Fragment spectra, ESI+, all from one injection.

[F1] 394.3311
57.0704	4 = C4H9+;
67.0546	4;
69.0703	4;
71.0858	3;
80.0005	3;
81.0701	4 = C6H9+;
86.0966	100 = C5H12N+;
87.0999	4;
89.0598	24;
95.0856	6 = C7H11+;
97.0650	4;
98.0910	2;
109.1015	4;
132.1023	72 = C6H14NO2+;
133.0862	13;
133.1057	4;
167.9624	3;
171.8121	3;
184.8896	4;
195.1233	25;
282.1253	3;
348.3268	5 = C23H42NO+ (CH2O2 lost);
367.7733	3;
387.6886	3;
392.0588	3
Annotation: Likely formula C24H43NO3 ([M+H]+, ion C24H44NO3+). Class: Carboxylic acids and derivatives. Confidence 0.95. Retention time: 6.7 min.

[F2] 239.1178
60.0449	3 = C2H6NO+ (C13H9N lost);
73.0287	4;
80.0497	2 = C5H6N+ (C10H9NO lost);
89.0597	11;
90.9767	6;
93.0700	2 = C7H9+ (C8H6N2O lost);
94.0652	2 = C6H8N+ (C9H7NO lost);
100.1121	5;
111.1170	2;
118.0654	8 = C8H8N+ (C7H7NO lost);
121.1014	3;
123.0806	8 = C8H11O+ (C7H4N2 lost);
133.0862	4;
135.1172	4;
146.0604	27 = C9H8NO+ (C6H7N lost);
147.0684	26 = C9H9NO+•;
148.0714	2;
160.0758	4 = C10H10NO+ (C5H5N lost);
167.1546	2;
173.0191	2;
181.1226	2;
182.0606	2 = C12H8NO+ (C3H7N lost);
198.0920	9 = C13H12NO+ (C2H3N lost);
200.0939	2;
211.1232	6 = C14H15N2+ (CO lost);
222.0915	2 = C15H12NO+ (NH3 lost);
224.0942	4 = C14H12N2O+•;
239.1179	100 = C15H15N2O+ precursor
Annotation: The ion is C15H15N2O+. Confidence 1.00. Retention time: 7.2 min.

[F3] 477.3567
69.0701	3;
74.9537	3;
80.9481	10;
90.9767	3;
91.8896	7;
97.0651	3;
105.0700	6 = C8H9+;
109.1016	5 = C8H13+;
111.9058	3;
123.0087	3;
123.1170	3;
137.0969	3;
143.0456	3;
143.8128	3;
164.0836	6;
165.0913	100 = C10H13O2+;
166.0947	17;
203.9593	3;
205.1227	5 = C13H17O2+;
226.1069	4;
245.9188	3;
257.8517	3;
296.1066	3;
341.2067	47;
342.2102	12;
354.0903	4;
440.3312	5;
458.3404	5
Annotation: Likely formula C29H48O5 ([M+H]+, ion C29H49O5+). Class: Prenol lipids. Confidence 0.91. Retention time: 5.9 min.
Possible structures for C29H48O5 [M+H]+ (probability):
  Cc1c(C)c2c(c(C)c1O)CCC(C)(CCCC(C)CCCC(C)(O)CCCC(C)C(=O)O)O2 (in silico): 15%
  CC1=C(C)C(=O)C(CCC(C)(O)CCCC(C)CCCC(C)CCCC(C)C(=O)O)=C(C)C1=O: 7%
  something else: 78%

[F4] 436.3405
69.0704	8 = C5H9+;
81.0701	12 = C6H9+;
89.0601	12;
97.0651	7 = C6H9O+;
99.0441	9 = C5H7O2+;
109.1014	8 = C8H13+;
123.9571	6;
133.0863	9;
135.0813	6 = C9H11O+;
149.0236	10;
163.0751	34 = C10H11O2+;
164.0790	12;
165.0914	71 = C10H13O2+;
166.0947	14;
196.0193	7;
250.9804	6;
256.8009	6;
259.0618	6;
282.0790	7;
332.1802	7;
335.1671	7;
337.1822	42;
355.1932	25;
356.2004	5;
378.1865	15;
401.4174	7;
418.3014	14;
436.3400	100 = C24H47NNaO4+ precursor
Annotation: Likely formula C24H47NO4 ([M+Na]+, ion C24H47NNaO4+). Class: Carboxylic acids and derivatives. Another ion of the same compound would help confirm this. Confidence 0.92. Retention time: 6.0 min.

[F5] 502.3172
57.0703	5 = C4H9+;
69.0339	5 = C4H5O+;
69.0702	5 = C5H9+;
79.0546	5 = C6H7+;
81.0702	6 = C6H9+;
83.0858	5 = C6H11+;
85.0650	10 = C5H9O+;
91.0544	6 = C7H7+;
93.0701	4 = C7H9+;
95.0856	7 = C7H11+;
97.0649	4 = C6H9O+;
99.0442	3;
107.0859	4 = C8H11+;
109.0652	6 = C7H9O+;
109.1016	4 = C8H13+;
111.0806	11 = C7H11O+;
127.0758	7 = C7H11O2+;
133.1016	100 = C10H13+;
134.1049	13;
135.0809	3;
149.0963	18 = C10H13O+;
153.0912	11 = C9H13O2+;
171.1020	12 = C9H15O3+;
172.1048	4;
189.1127	10 = C9H17O4+;
197.1907	4 = C13H25O+;
225.1860	5 = C14H25O2+;
393.2471	3
Annotation: The ion is C29H44NO6+. Class: Benzene and substituted derivatives. Confidence 1.00. Retention time: 6.3 min.

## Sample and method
Organism or sample type: Homo sapiens
Acquired on: Q Exactive
Study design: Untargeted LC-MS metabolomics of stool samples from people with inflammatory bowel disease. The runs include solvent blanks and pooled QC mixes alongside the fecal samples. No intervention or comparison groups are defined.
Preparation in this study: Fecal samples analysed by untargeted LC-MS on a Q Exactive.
Clinical group: inflammatory bowel disease
Material: feces
Study: IBD Stool Samples Metabolomics
MassIVE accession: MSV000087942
